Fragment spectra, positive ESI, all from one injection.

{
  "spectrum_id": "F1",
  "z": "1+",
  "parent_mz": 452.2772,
  "data": [[50.065, 5], [62.061, 12, "C2H8NO+"], [69.071, 7, "C5H9+"], [83.086, 9, "C6H11+"], [155.009, 5], [237.219, 10], [280.263, 21, "C18H34NO+"], [311.257, 100, "C19H35O3+"], [312.261, 7], [391.225, 10, "C19H36O6P+"]]
}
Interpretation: [M+H]+ of LPE 16:1, C21H42NO7P (rule-based lipid annotation). Elutes at 6.1 min.

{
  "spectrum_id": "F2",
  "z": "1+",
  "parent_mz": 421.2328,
  "data": [[79.917, 7], [85.040, 7], [146.982, 49, "C2H5NaO4P+"], [221.056, 10, "C6H15NaO5P+"], [260.263, 8], [278.081, 7], [306.999, 7], [321.144, 27, "C12H27NaO6P+"], [375.224, 7], [421.232, 100, "precursor"]]
}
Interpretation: Tri(butoxyethyl)phosphate, CCCCOCCOP(=O)(OCCOCCCC)OCCOCCCC or a close isomer (C18H39O7P, [M+Na]+). Likely class: Organic phosphoric acids and derivatives. Estimated probability 0.92. Elutes at 6.5 min.
Ranked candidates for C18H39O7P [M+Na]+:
  Tri(butoxyethyl)phosphate, CCCCOCCOP(=O)(OCCOCCCC)OCCOCCCC: 0.47
  none of these: 0.53

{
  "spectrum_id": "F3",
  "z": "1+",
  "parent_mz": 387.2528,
  "data": [[209.132, 9, "C16H17+"], [215.143, 7, "C15H19O+"], [223.149, 8, "C17H19+"], [227.143, 8, "C16H19O+"], [287.201, 11], [333.221, 21, "C24H29O+"], [351.232, 59, "C24H31O2+"], [369.243, 66, "C24H33O3+"], [370.245, 9], [387.253, 100, "precursor"]]
}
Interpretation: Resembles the [M+H-H2O]+ spectrum of Dehydrocholic acid (CC(CCC(=O)O)C1CCC2C3C(=O)CC4CC(=O)CCC4(C)C3CC(=O)C12C, m/z 385.2373); the precursor differs by +H2. That gives C24H35O4+. Treat the relationship as a lead only. Elutes at 4.5 min.

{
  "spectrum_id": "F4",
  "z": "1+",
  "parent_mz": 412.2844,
  "data": [[76.040, 71, "C2H6NO2+"], [81.070, 25, "C6H9+"], [158.081, 26, "C7H12NO3+"], [159.117, 27, "C12H15+"], [209.132, 54, "C16H17+"], [213.164, 34, "C16H21+"], [227.143, 33, "C16H19O+"], [319.242, 67, "C24H31+"], [337.253, 99, "C24H33O+"], [412.285, 100, "precursor"]]
}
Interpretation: Ion formula C26H38NO3+; adduct and structure open. Estimated probability 0.99. Elutes at 4.5 min.

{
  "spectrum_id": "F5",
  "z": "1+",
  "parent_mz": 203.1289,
  "data": [[121.076, 13, "C7H9N2+"], [121.966, 7], [122.071, 10, "C6H8N3+"], [148.087, 6, "C8H10N3+"], [161.107, 6, "C10H13N2+"], [162.102, 16, "C9H12N3+"], [181.003, 7], [186.103, 12, "C11H12N3+"], [187.098, 8, "C10H11N4+"], [203.129, 100, "precursor"]]
}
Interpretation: Ion formula C11H15N4+; adduct and structure open. Estimated probability 0.98. Elutes at 11.8 min.

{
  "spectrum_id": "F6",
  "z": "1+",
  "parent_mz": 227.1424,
  "data": [[56.966, 19], [157.101, 22, "C12H13+"], [171.117, 9, "C13H15+"], [183.117, 16, "C14H15+"], [185.132, 14, "C14H17+"], [199.148, 13, "C15H19+"], [209.133, 39, "C16H17+"], [215.120, 12], [224.125, 18], [227.143, 100, "precursor"]]
}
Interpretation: Ion formula C16H19O+; adduct and structure open. Estimated probability 1.00. Elutes at 4.6 min.

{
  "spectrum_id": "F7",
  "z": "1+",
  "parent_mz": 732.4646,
  "data": [[86.097, 100, "C5H12N+"], [120.081, 27, "C8H10N+"], [183.112, 8, "C9H15N2O2+"], [200.140, 68, "C9H18N3O2+"], [201.143, 8], [228.134, 60, "C10H18N3O3+"], [233.164, 8], [279.170, 8, "C15H23N2O3+"], [282.178, 8, "C9H24N5O5+"], [341.218, 67]]
}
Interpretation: C37H62N7O8+; most likely C37H61N7O8 as [M+H]+. No structure assigned. Estimated probability 0.98. Elutes at 4.3 min.

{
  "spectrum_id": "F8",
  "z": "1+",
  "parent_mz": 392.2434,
  "data": [[60.082, 8, "C3H10N+"], [85.029, 13, "C4H5O2+"], [135.080, 100, "C9H11O+"], [136.084, 4], [144.102, 4], [147.117, 4], [148.004, 4], [231.139, 5, "C15H19O2+"], [355.263, 6], [392.242, 44, "precursor"]]
}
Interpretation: Ion formula C22H34NO5+; adduct and structure open. Estimated probability 0.92. Elutes at 4.5 min.

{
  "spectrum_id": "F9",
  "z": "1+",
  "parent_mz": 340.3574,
  "data": [[57.071, 9, "C4H9+"], [88.076, 11, "C4H10NO+"], [102.092, 8, "C5H12NO+"], [104.095, 5], [183.910, 5], [275.840, 4], [340.358, 100, "precursor"]]
}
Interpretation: C22H46NO+; most likely C22H45NO as [M+H]+. No structure assigned. Estimated probability 0.95. Elutes at 9.5 min.
Ranked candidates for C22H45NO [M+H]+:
  Docosanamide, CCCCCCCCCCCCCCCCCCCCCC(N)=O: 0.10
  4-octadecylmorpholine, CCCCCCCCCCCCCCCCCCN1CCOCC1: 0.07
  none of these: 0.83

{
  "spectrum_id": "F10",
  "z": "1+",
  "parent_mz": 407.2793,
  "data": [[147.117, 13, "C11H15+"], [197.132, 13, "C15H17+"], [213.164, 19, "C16H21+"], [243.138, 48], [245.154, 12, "C16H21O2+"], [307.242, 46, "C23H31+"], [335.237, 30, "C24H31O+"], [353.247, 100, "C24H33O2+"], [354.250, 13], [371.258, 28, "C24H35O3+"]]
}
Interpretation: Neutral formula C24H38O5 ([M+H]+); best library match 3-alpha-7-beta-12-keto, SMILES CC(CCC(=O)O)C1CCC2C3C(O)CC4CC(O)CCC4(C)C3CC(=O)C12C. Elutes at 4.6 min.

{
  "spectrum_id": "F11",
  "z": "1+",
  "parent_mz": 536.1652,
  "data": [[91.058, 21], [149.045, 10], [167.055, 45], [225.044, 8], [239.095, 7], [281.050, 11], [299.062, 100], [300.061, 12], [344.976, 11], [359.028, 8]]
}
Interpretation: Unassigned. Elutes at 9.9 min.

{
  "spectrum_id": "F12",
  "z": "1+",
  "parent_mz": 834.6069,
  "data": [[213.163, 4, "C16H21+"], [245.154, 5, "C16H21O2+"], [319.242, 3], [337.252, 5, "C24H33O+"], [355.263, 100, "C24H35O2+"], [356.267, 12], [373.273, 54, "C24H37O3+"], [374.277, 7], [391.284, 3], [426.322, 9, "C24H44NO5+"]]
}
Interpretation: Ion formula C48H84NO10+; adduct and structure open. Estimated probability 0.95. Elutes at 4.9 min.

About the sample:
Organism or sample type: Rattus norvegicus
Acquired on: Q Exactive
Treatment: prebiotic diet (GOS and polydextrose)
Time: time point 4
Strain: Sprague Dawley
Material: feces
Sleep: ad libitum
Extract: methanol-water methanol-water (1:1)
Method: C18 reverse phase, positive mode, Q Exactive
Latitude and longitude as deposited: 42.06 N, 87.67 W
Project: ONR Primary - Stool and Plasma
MassIVE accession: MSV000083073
